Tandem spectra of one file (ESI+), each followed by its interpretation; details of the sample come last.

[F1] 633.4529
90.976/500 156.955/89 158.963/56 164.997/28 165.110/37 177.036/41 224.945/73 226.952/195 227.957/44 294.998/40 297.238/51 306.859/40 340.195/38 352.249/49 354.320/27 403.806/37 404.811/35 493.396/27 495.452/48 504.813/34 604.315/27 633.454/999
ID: Not annotated. RT 19.2 min.

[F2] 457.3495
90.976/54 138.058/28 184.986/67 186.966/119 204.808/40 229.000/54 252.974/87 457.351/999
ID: No annotation. RT 19.4 min.

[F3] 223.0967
51.023/30 56.963/18 65.038/147 82.065/19 84.960/21 85.010/16 91.053/21 93.032/59 103.051/26 111.042/18 116.930/25 121.028/160 [C7H5O2+] 121.040/139 123.039/16 128.930/20 140.958/14 149.024/999 [C8H5O3+] 150.027/74 151.053/25 151.958/20 182.035/13
ID: Ion C12H15O4+, likely [M+H]+ of C12H14O4; structure open. RT 13.1 min.

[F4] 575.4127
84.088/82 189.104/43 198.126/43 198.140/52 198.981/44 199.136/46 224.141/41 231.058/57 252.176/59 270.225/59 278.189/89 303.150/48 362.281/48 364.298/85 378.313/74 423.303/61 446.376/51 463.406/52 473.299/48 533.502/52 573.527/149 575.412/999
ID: No annotation. RT 24.5 min.

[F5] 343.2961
57.070/136 [C4H9+] 58.065/112 [C3H8N+] 77.003/103 80.972/124 95.085/142 [C7H11+] 98.985/109 156.078/109 174.990/142 207.099/53 240.232/999 [C15H30NO+] 241.235/310 241.958/50 242.244/56 249.023/157 261.037/109 265.104/53
ID: Composition C19H39N2O3+; not identified further. Likely class: Carboxylic acids and derivatives. RT 13.5 min.

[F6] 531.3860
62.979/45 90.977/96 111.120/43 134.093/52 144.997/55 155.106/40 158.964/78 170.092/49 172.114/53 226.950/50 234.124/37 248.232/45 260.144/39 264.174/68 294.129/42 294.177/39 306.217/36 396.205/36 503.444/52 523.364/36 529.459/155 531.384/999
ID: No annotation. RT 24.7 min.

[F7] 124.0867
83.061/320 [C4H7N2+] 84.046/59 107.063/38 121.078/79 122.093/49 124.087/999 [C6H10N3+ precursor]
ID: Composition C6H10N3+; not identified further. RT 26.0 min.

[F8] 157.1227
55.053/427 [C4H7+] 57.070/30 59.048/128 63.001/44 69.069/588 [C5H9+] 70.074/65 72.985/42 74.929/46 83.050/33 85.065/31 93.068/74 94.072/36 95.086/60 [C7H11+] 97.065/107 [C6H9O+] 97.101/999 [C7H13+] 98.104/87 111.118/53 [C8H15+] 116.976/48 121.100/67 [C9H13+] 129.058/30 135.905/31 139.112/67 [C9H15O+]
ID: Ion C9H17O2+, likely [M+H]+ of C9H16O2; structure open. Likely class: Lactones. RT 15.2 min.

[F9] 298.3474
57.069/47 [C4H9+] 58.064/71 59.068/30 71.085/27 [C5H11+] 72.081/22 [C4H10N+] 74.096/217 [C4H12N+] 82.943/22 83.085/35 [C6H11+] 84.088/25 89.059/25 90.975/15 99.082/20 114.095/25 155.107/15 164.921/14 177.162/32 205.102/13 246.113/28 253.258/20 263.236/20 288.693/25 298.348/999 [C20H44N+ precursor]
ID: Composition C20H44N+; not identified further. Likely class: Organonitrogen compounds. RT 17.2 min.

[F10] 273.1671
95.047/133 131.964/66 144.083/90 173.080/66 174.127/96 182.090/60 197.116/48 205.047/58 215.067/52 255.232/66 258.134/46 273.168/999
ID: Unassigned. RT 25.4 min.

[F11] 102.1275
58.066/970 [C3H8N+] 59.059/181 61.006/927 70.011/304 72.081/268 [C4H10N+] 73.088/290 74.023/282 74.096/333 [C4H12N+] 102.128/999 [C6H16N+ precursor]
ID: Ion C6H16N+, likely [M+H]+ of C6H15N; structure open. Likely class: Organonitrogen compounds. RT 15.5 min.
Chance of each structure for C6H15N [M+H]+: Triethylamine, CCN(CC)CC, p=43% | none of these, p=57%

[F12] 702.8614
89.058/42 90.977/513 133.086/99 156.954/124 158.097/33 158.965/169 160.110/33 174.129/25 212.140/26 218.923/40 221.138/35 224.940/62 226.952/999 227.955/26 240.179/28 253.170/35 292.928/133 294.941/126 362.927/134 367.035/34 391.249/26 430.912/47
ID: No confident match or formula. RT 22.2 min.

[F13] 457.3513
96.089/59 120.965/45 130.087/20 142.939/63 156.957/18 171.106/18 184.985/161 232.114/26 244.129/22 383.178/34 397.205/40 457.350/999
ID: Not annotated. RT 19.4 min.

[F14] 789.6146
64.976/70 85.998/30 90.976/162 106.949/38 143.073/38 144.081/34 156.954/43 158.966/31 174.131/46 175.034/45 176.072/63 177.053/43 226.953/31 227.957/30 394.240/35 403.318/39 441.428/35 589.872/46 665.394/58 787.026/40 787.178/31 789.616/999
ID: Unknown. RT 22.8 min.

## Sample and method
Sample origin: Pseudomonas aeruginosa
MS platform: timsTOF Pro
Medium: LB medium
Time: grown to OD600 about 2
Strain: isolate F1959
Extract: methanol
Material: bacterial cell pellet
Method: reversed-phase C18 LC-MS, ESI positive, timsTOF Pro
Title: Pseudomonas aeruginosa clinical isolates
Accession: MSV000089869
